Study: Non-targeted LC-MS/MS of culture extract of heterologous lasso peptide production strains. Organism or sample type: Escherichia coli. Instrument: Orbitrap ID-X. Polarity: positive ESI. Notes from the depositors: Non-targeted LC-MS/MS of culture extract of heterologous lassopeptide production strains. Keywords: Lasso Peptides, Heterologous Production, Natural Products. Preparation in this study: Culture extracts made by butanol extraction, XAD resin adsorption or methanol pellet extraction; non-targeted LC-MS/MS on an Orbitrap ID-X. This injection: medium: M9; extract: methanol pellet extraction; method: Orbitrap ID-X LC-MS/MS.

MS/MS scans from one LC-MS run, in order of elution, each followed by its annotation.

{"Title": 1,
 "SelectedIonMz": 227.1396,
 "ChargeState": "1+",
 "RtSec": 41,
 "ions": {"55.054": [33, "C4H7+"],"57.070": [8, "C4H9+"],"67.054": [42, "C5H7+"],"68.049": [44, "C4H6N+"],"69.070": [28, "C5H9+"],"70.065": [13, "C4H8N+"],"72.044": [6, "C3H6NO+"],"79.054": [19, "C6H7+"],"81.070": [40, "C6H9+"],"83.049": [8, "C5H7O+"],"83.086": [6, "C6H11+"],"86.060": [65, "C4H8NO+"],"86.096": [100, "C5H12N+"],"91.054": [7, "C7H7+"],"93.070": [25, "C7H9+"],"95.085": [44, "C7H11+"],"105.070": [7, "C8H9+"],"107.086": [20, "C8H11+"],"109.101": [15, "C8H13+"],"111.080": [7, "C7H11O+"],"114.055": [20, "C5H8NO2+"],"114.091": [8, "C6H12NO+"],"121.101": [7, "C9H13+"],"136.112": [6, "C9H14N+ (loss of C2H5NO3)"],"153.139": [7, "C9H17N2+ (loss of C2H2O3)"],"171.102": [8, "C9H15O3+ (loss of C2H4N2)"],"209.154": 8,"227.139": [9, "precursor"]}}
Call: Likely formula C11H18N2O3 ([M+H]+, ion C11H19N2O3+). Likely class: Carboxylic acids and derivatives.
Candidates for C11H18N2O3 [M+H]+, with the chance of each: cyclo(L-Leu-L-4-Hyp), CC(C)CC1NC(=O)C2CC(O)CN2C1=O 7%; CC(C)CC1NC(=O)C2C(O)CCN2C1=O 6%; CCC(C)C1NC(=O)C2CC(O)CN2C1=O 5%; CCC(C)C1NC(=O)C2C(O)CCN2C1=O 5%; none of these 77%

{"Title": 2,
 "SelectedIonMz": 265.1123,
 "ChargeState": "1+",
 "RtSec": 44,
 "ions": {"81.045": [12, "C4H5N2+"],"122.071": [100, "C6H8N3+"],"144.048": [20, "C6H10NOS+"],"218.984": 7}}
Call: Ion formula C12H17N4OS+; adduct and structure open. Likely class: Diazines.

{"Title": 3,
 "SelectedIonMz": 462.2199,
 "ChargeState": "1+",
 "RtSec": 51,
 "ions": {"82.065": [5, "C5H8N+"],"128.071": [97, "C6H10NO2+"],"129.066": [4, "C5H9N2O2+"],"152.057": [4, "C5H6N5O+"],"153.102": [6, "C8H13N2O+"],"161.092": [5, "C6H13N2O3+"],"173.092": [100, "C7H13N2O3+"],"181.097": [7, "C9H13N2O2+"],"199.108": [5, "C9H15N2O3+"],"226.119": [4, "C10H16N3O3+"],"239.103": [9, "C11H15N2O4+"],"244.080": 5,"244.129": [21, "C10H18N3O4+"],"245.083": 5,"257.113": [5, "C11H17N2O5+"],"270.145": [6, "C12H20N3O4+"],"284.125": [10, "C12H18N3O5+"],"302.135": [39, "C12H20N3O6+"],"315.167": [6, "C13H23N4O5+"],"333.177": [29, "C13H25N4O6+"],"373.171": [6, "C15H25N4O7+ (loss of C3H7NO2)"]}}
Call: Likely formula C18H31N5O9 ([M+H]+, ion C18H32N5O9+). Likely class: Carboxylic acids and derivatives.
Candidates for C18H31N5O9 [M+H]+, with the chance of each: CC(NC(=O)C(C)NC(=O)C(CCCC(N)C(=O)O)NC(=O)CCC(N)C(=O)O)C(=O)O (in silico) 9%; Ala-gamma-Glu-meso-Dap-Ala, CC(N)C(=O)NC(CCC(=O)NC(CCCC(N)C(=O)O)C(=O)NC(C)C(=O)O)C(=O)O 5%; none of these 86%

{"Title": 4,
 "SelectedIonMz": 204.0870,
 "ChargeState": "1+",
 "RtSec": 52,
 "ions": {"53.939": 11,"56.049": [13, "C3H6N+"],"58.065": [56, "C3H8N+"],"59.049": [22, "C3H7O+"],"59.073": 19,"60.044": [14, "C2H6NO+"],"60.081": [49, "C3H10N+"],"68.049": [14, "C4H6N+"],"70.065": [23, "C4H8N+"],"71.049": [35, "C4H7O+"],"72.081": [35, "C4H10N+"],"73.052": 12,"80.049": [13, "C5H6N+"],"84.044": [94, "C4H6NO+"],"84.081": [37, "C5H10N+"],"85.028": [16, "C4H5O2+"],"96.044": [17, "C5H6NO+"],"98.060": [45, "C5H8NO+"],"99.044": [14, "C5H7O2+"],"101.017": 84,"102.091": [100, "C5H12NO+"],"112.076": [46, "C6H10NO+ (loss of C2H4O4)"],"123.079": 12,"126.055": [34, "C6H8NO2+ (loss of C2H6O3)"],"129.955": 39,"138.055": [36, "C7H8NO2+ (loss of CH6O3)"],"140.071": [39, "C7H10NO2+ (loss of CH2O2 + H2O)"],"144.066": [16, "C6H10NO3+ (loss of C2H4O2)"]}}
Call: Ion formula C8H14NO5+; adduct and structure open.
Candidates, with the chance of each: CC1=NC2C(O1)OC(CO)C(O)C2O as [M+H]+ 7%; N-acetylglucosamine, CC(=O)NC1C(O)OC(CO)C(O)C1O as [M+H-H2O]+ 3%; CC(=O)NC1C2OCC(O2)C(O)C1O as [M+H]+ 3%; none of these 87%

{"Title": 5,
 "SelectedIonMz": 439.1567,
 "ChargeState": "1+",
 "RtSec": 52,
 "ions": {"84.044": [38, "C4H6NO+"],"97.028": [9, "C5H5O2+"],"112.051": 28,"123.167": 5,"126.055": [100, "C6H8NO2+"],"136.062": 7,"138.055": [33, "C7H8NO2+"],"155.052": 5,"168.065": [5, "C8H10NO3+"],"200.056": [8, "C8H10NO5+"],"204.087": [11, "C8H14NO5+"],"211.969": 5,"218.067": [38, "C8H12NO6+"]}}
Call: Likely formula C16H26N2O12 ([M+H]+, ion C16H27N2O12+). Likely class: Organooxygen compounds.

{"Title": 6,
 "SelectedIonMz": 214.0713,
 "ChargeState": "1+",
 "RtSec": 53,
 "ions": {"55.054": [4, "C4H7+"],"67.054": [6, "C5H7+"],"70.065": [7, "C4H8N+"],"72.081": 12,"84.081": [16, "C5H10N+"],"94.065": [16, "C6H8N+"],"101.071": 6,"106.065": [6, "C7H8N+"],"113.071": 5,"114.091": [17, "C6H12NO+ (loss of C3O4)"],"122.060": [18, "C7H8NO+ (loss of C2H4O4)"],"123.068": 5,"124.076": [10, "C7H10NO+ (loss of C2H2O4)"],"143.118": 5,"150.055": [100, "C8H8NO2+ (loss of CH2O2 + H2O)"],"152.071": [35, "C8H10NO2+ (loss of CH2O3)"],"155.118": 18,"168.066": [76, "C8H10NO3+ (loss of CH2O2)"],"196.061": [8, "C9H10NO4+ (loss of H2O)"],"214.072": [9, "precursor"]}}
Call: Likely formula C9H11NO5 ([M+H]+, ion C9H12NO5+).
Candidates for C9H11NO5 [M+H]+, with the chance of each: Cc1ncc(CO)c(C(O)C(=O)O)c1O 9%; 2-[3-hydroxy-4,5-bis(hydroxymethyl)-2-pyridinyl]acetic acid, O=C(O)Cc1ncc(CO)c(CO)c1O 8%; none of these 83%

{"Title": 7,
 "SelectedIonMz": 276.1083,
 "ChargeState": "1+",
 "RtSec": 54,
 "ions": {"68.049": [4, "C4H6N+"],"76.021": 5,"80.049": [5, "C5H6N+"],"84.044": [38, "C4H6NO+"],"96.044": [21, "C5H6NO+"],"97.028": [4, "C5H5O2+"],"98.060": [12, "C5H8NO+"],"109.028": [5, "C6H5O2+"],"126.055": [20, "C6H8NO2+"],"130.050": [8, "C5H8NO3+"],"138.055": [100, "C7H8NO2+"],"144.066": [21, "C6H10NO3+"],"147.077": 11,"205.050": [4, "C11H9O4+ (loss of H9NO3)"]}}
Call: Ion formula C11H18NO7+; adduct and structure open. Likely class: Organooxygen compounds.

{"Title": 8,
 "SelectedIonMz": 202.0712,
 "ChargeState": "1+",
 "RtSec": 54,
 "ions": {"55.934": 45,"57.034": [6, "C3H5O+"],"57.070": [7, "C4H9+"],"58.065": [6, "C3H8N+"],"62.060": [41, "C2H8NO+"],"69.950": 21,"70.029": [26, "C3H4NO+"],"71.929": 12,"72.937": 37,"73.945": 10,"82.065": [16, "C5H8N+"],"84.044": [7, "C4H6NO+"],"84.081": [12, "C5H10N+"],"85.028": [20, "C4H5O2+"],"85.065": [11, "C5H9O+"],"87.960": 9,"89.940": 11,"90.948": 27,"100.076": [9, "C5H10NO+"],"102.091": [99, "C5H12NO+ (loss of C3O4)"],"107.950": 12,"110.060": [8, "C6H8NO+ (loss of C2H4O4)"],"128.070": [20, "C6H10NO2+ (loss of C2H2O3)"],"131.951": 6,"149.961": 8,"156.066": [100, "C7H10NO3+ (loss of CH2O2)"],"156.102": 6,"202.071": [6, "precursor"]}}
Call: Ion formula C8H12NO5+; adduct and structure open.

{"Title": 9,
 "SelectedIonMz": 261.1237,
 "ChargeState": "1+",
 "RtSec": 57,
 "ions": {"68.050": [21, "C4H6N+"],"70.065": [44, "C4H8N+"],"86.060": [31, "C4H8NO+"],"98.061": [12, "C5H8NO+"],"107.050": [20, "C7H7O+"],"114.055": [15, "C5H8NO2+"],"119.049": [4, "C8H7O+"],"120.082": [100, "C8H10N+"],"136.077": 38,"155.082": [4, "C7H11N2O2+"],"261.126": [6, "precursor"]}}
Call: Likely formula C14H16N2O3 ([M+H]+, ion C14H17N2O3+). Likely class: Carboxylic acids and derivatives.
Candidates for C14H16N2O3 [M+H]+, with the chance of each: cyclo(Phe-4-Hyp), O=C1C(Cc2ccccc2)N=C(O)C2CC(O)CN12 30%; cyclo(tyrosyl-prolyl), O=C1NC(Cc2ccc(O)cc2)C(=O)N2CCCC12 27%; cyclo(-L-Phe-D-6-Hyp), O=C1C(Cc2ccccc2)N=C(O)C2(O)CCCN12 9%; O=C1NC(Cc2ccccc2)C(=O)N2CCC(O)C12 3%; none of these 31%

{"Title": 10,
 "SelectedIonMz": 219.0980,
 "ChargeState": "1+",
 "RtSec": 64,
 "ions": {"56.049": [5, "C3H6N+"],"84.044": [100, "C4H6NO+"],"90.055": [30, "C3H8NO2+"],"128.071": [4, "C6H10NO2+ (loss of C2H5NO3)"],"130.050": [14, "C5H8NO3+ (loss of C3H7NO2)"],"156.066": [17, "C7H10NO3+ (loss of CH5NO2)"]}}
Call: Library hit: Gamma-Glutamylalanine; C8H14N2O5; [M+H]+; CC(NC(=O)CCC(N)C(=O)O)C(=O)O. (Organic acids and derivatives > Carboxylic acids and derivatives)

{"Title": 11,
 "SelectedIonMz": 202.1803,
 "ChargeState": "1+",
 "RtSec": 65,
 "ions": {"55.934": 6,"57.070": [8, "C4H9+"],"58.065": [4, "C3H8N+"],"62.060": [41, "C2H8NO+"],"72.937": 4,"81.070": [4, "C6H9+"],"84.081": [9, "C5H10N+ tetrahydropyridinium (piperidine type)"],"85.064": [13, "C5H9O+"],"102.091": [100, "C5H12NO+"],"123.117": [4, "C9H15+ (loss of C2H9NO2)"],"202.180": [19, "precursor"]}}
Call: Putatively 4-Hydroxy-1-(2-hydroxyethyl)-2,2,6,6-tetramethylpiperidine (C11H23NO2, [M+H]+): CC1(C)CC(O)CC(C)(C)N1CCO

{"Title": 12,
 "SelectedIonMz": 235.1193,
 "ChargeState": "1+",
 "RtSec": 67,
 "ions": {"55.935": 4,"57.070": 6,"58.065": 15,"70.065": [47, "C4H8N+"],"71.068": 4,"82.052": 12,"83.060": [6, "C4H7N2+"],"84.044": 8,"110.071": [100, "C5H8N3+"],"116.071": 4,"117.074": 5,"130.979": 8,"148.989": 5,"162.103": [14, "C9H12N3+ (loss of C2H3NO2)"],"170.914": 9,"188.925": 5,"193.931": 12,"235.120": [29, "precursor"]}}
Call: Level 3: C11H14N4O2 | [M+H]+ | Cyclo(his-pro) or isomer | O=C1NC(Cc2cnc[nH]2)C(=O)N2CCCC12. Compound class: Organic acids and derivatives > Carboxylic acids and derivatives.

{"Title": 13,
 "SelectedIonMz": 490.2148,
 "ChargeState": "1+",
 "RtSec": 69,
 "ions": {"70.065": [44, "C4H8N+"],"171.076": [5, "C7H11N2O3+"],"189.087": [6, "C7H13N2O4+"],"203.103": [100, "C8H15N2O4+"],"217.082": [18, "C8H13N2O5+"],"217.119": [4, "C9H17N2O4+"],"274.140": [8, "C11H20N3O5+"]}}
Call: Likely formula C19H31N5O10 ([M+H]+, ion C19H32N5O10+). Likely class: Polypeptides.

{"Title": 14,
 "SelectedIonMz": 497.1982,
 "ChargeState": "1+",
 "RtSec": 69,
 "ions": {"84.044": [9, "C4H6NO+"],"98.060": [5, "C5H8NO+"],"126.055": [39, "C6H8NO2+"],"138.055": [100, "C7H8NO2+"],"144.066": [13, "C6H10NO3+"],"168.066": [20, "C8H10NO3+"],"186.077": [30, "C8H12NO4+"],"204.087": [54, "C8H14NO5+ HexNAc oxonium"],"276.108": [6, "C11H18NO7+"]}}
Call: Level 2: (NAG)(NAM)-None | C19H32N2O13 | [M+H]+ | OCC1OC(O)C(NC(C)=O)C(OC(C)C(=O)O)C1OC1OC(CO)C(O)C(O)C1NC(C)=O Stereochemistry is not determined. Class: Organic oxygen compounds / Organooxygen compounds.

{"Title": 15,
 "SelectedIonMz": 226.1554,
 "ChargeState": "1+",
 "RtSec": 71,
 "ions": {"70.065": [77, "C4H8N+"],"84.081": [67, "C5H10N+"],"112.075": [8, "C6H10NO+"],"125.071": [100, "C6H9N2O+"],"134.096": [6, "C9H12N+ (loss of C2H8N2O2)"],"154.074": [12, "C7H10N2O2+•"],"181.134": [11, "C10H17N2O+ (loss of CH3NO)"],"209.107": 5,"209.129": [76, "C11H17N2O2+ (loss of NH3)"],"226.156": [21, "precursor"]}}
Call: Likely formula C11H19N3O2 ([M+H]+, ion C11H20N3O2+). Likely class: Carboxylic acids and derivatives.
Candidates for C11H19N3O2 [M+H]+, with the chance of each: NCCCCC1NC(=O)C2CCCN2C1=O 30%; none of these 70%

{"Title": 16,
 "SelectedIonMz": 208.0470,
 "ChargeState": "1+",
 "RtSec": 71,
 "ions": {"55.029": [7, "C2H3N2+"],"58.065": 8,"67.029": [20, "C3H3N2+"],"68.013": [5, "C3H2NO+"],"80.025": [12, "C3H2N3+"],"90.948": 6,"92.024": [11, "C4H2N3+"],"94.040": [11, "C4H4N3+"],"96.056": [17, "C4H6N3+"],"107.035": [30, "C4H3N4+"],"108.019": [9, "C4H2N3O+"],"110.035": [11, "C4H4N3O+ (loss of C3H2N2O2)"],"119.035": [14, "C5H3N4+ (loss of C2H3NO3)"],"121.051": [12, "C5H5N4+ (loss of C2HNO3)"],"122.035": [54, "C5H4N3O+ (loss of C2H2N2O2)"],"128.046": 7,"134.046": [29, "C5H4N5+ (loss of C2H2O3)"],"135.030": [13, "C5H3N4O+ (loss of C2H3NO2)"],"137.046": [38, "C5H5N4O+ (loss of C2HNO2)"],"149.060": 8,"153.041": [9, "C5H5N4O2+ (loss of C2HNO)"],"162.041": [20, "C6H4N5O+ (loss of CH2O2)"],"164.057": [89, "C6H6N5O+ (loss of CO2)"],"165.041": [25, "C6H5N4O2+ (loss of HNCO)"],"180.052": [100, "C6H6N5O2+ (loss of CO)"],"181.036": [25, "C6H5N4O3+ (loss of HCN)"],"208.047": [82, "precursor"]}}
Call: Likely formula C7H5N5O3 ([M+H]+, ion C7H6N5O3+).
Candidates for C7H5N5O3 [M+H]+, with the chance of each: Pterin-6-carboxylic acid, N=c1nc(O)c2nc(C(=O)O)cnc2[nH]1 23%; none of these 77%

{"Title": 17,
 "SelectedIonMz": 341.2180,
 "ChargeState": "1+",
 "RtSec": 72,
 "ions": {"70.065": [100, "C4H8N+ pyrrolinium (proline/pyrrolidine immonium)"],"84.081": [24, "C5H10N+"],"98.060": [11, "C5H8NO+"],"126.055": [6, "C6H8NO2+"],"129.103": [20, "C6H13N2O+"],"130.087": 14,"147.114": 19,"163.077": 7,"226.157": 6,"244.168": [37, "C14H20N4+•"],"298.187": 6}}
Call: [M+H]+, C16H28N4O4, O=C(O)C(CCCCN)NC(=O)C1CCCN1C(=O)C1CCCN1, prolylprolyllysine [level 2] No standard was run, so an isomer is possible. Belongs to Organic Polymers > Polypeptides.

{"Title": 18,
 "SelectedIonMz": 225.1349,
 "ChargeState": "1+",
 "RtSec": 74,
 "ions": {"54.034": [5, "C3H4N+"],"59.060": [6, "C2H7N2+"],"81.045": [100, "C4H5N2+"],"122.071": [50, "C6H8N3+"],"123.079": 4,"139.098": [52, "C6H11N4+ (loss of C4H6O2)"],"140.082": [5, "C6H10N3O+ (loss of C4H7NO)"],"165.078": [5, "C7H9N4O+ (loss of C3H8O)"],"179.130": [12, "C9H15N4+ (loss of CH2O2)"],"225.135": [37, "precursor"]}}
Call: Ion formula C10H17N4O2+; adduct and structure open. Likely class: Diazines.

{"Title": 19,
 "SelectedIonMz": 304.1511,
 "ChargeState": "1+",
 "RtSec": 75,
 "ions": {"58.065": [100, "C3H8N+"],"84.044": [20, "C4H6NO+"],"144.066": [6, "C6H10NO3+"],"161.092": [12, "C6H13N2O3+"],"229.119": 5}}
Call: Level 3: related to the [M+H]+ ion of Ophthalmic acid, CCC(N)C(=O)N(CC(=O)O)C(=O)CCC(N)C(=O)O, with +CH2 (+14.0157 Da). Formula C12H21N3O6, [M+H]+. Treat the relationship as a lead only.

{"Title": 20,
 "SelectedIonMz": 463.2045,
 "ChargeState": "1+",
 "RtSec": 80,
 "ions": {"72.081": [100, "C4H10N+"],"74.060": [6, "C3H8NO+"],"84.044": [4, "C4H6NO+"],"129.066": [13, "C5H9N2O2+"],"148.061": [25, "C5H10NO4+"],"171.077": [23, "C7H11N2O3+"],"187.108": [16, "C8H15N2O3+"],"189.087": [23, "C7H13N2O4+"],"217.083": [41, "C8H13N2O5+"],"247.130": [37, "C10H19N2O5+"],"316.152": 8}}
Call: Likely formula C18H30N4O10 ([M+H]+, ion C18H31N4O10+). Likely class: Polypeptides.
Candidates for C18H30N4O10 [M+H]+, with the chance of each: CC(C)C(NC(=O)C(CC(=O)O)NC(=O)C(N)C(C)O)C(=O)NC(CCC(=O)O)C(=O)O (in silico) 21%; none of these 79%

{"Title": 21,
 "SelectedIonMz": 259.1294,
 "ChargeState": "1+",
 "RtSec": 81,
 "ions": {"70.065": [27, "C4H8N+"],"72.081": [100, "C4H10N+"],"82.065": [5, "C5H8N+"],"106.065": [5, "C7H8N+"],"114.091": [12, "C6H12NO+"],"124.076": [35, "C7H10NO+"],"126.019": [6, "C5H4NO3+"],"141.102": [11, "C7H13N2O+"],"156.102": [37, "C8H14NO2+"],"158.045": [4, "C6H8NO4+"],"167.082": [21, "C8H11N2O2+ (loss of C3H8O3)"],"168.066": [6, "C8H10NO3+ (loss of C3H9NO2)"]}}
Call: Likely formula C11H18N2O5 ([M+H]+, ion C11H19N2O5+). Likely class: Carboxylic acids and derivatives.

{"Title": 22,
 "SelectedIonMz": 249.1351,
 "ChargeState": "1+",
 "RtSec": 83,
 "ions": {"70.065": [3, "C4H8N+"],"81.045": [11, "C4H5N2+"],"84.081": [4, "C5H10N+"],"85.065": [4, "C5H9O+"],"96.055": [4, "C4H6N3+"],"109.076": [3, "C6H9N2+"],"122.071": [6, "C6H8N3+"],"123.079": [8, "C6H9N3+•"],"133.076": [3, "C8H9N2+"],"134.071": [8, "C7H8N3+"],"137.082": [8, "C6H9N4+"],"148.087": [5, "C8H10N3+"],"149.094": 4,"150.103": [3, "C8H12N3+ (loss of C4H5NO2)"],"160.087": [3, "C9H10N3+ (loss of C3H7NO2)"],"162.102": [4, "C9H12N3+ (loss of C3H5NO2)"],"171.079": 4,"174.103": [30, "C10H12N3+ (loss of C2H5NO2)"],"176.082": [10, "C9H10N3O+ (loss of C3H7NO)"],"178.097": [8, "C9H12N3O+ (loss of C3H5NO)"],"186.103": [6, "C11H12N3+ (loss of CH5NO2)"],"189.113": [6, "C10H13N4+ (loss of C2H4O2)"],"190.122": 6,"203.129": [5, "C11H15N4+ (loss of CH2O2)"],"204.113": [5, "C11H14N3O+ (loss of CH3NO)"],"219.124": [49, "C11H15N4O+ (loss of CH2O)"],"231.124": [4, "C12H15N4O+ (loss of H2O)"],"249.135": [100, "precursor"]}}
Call: Tentative composition C12H17N4O2+.
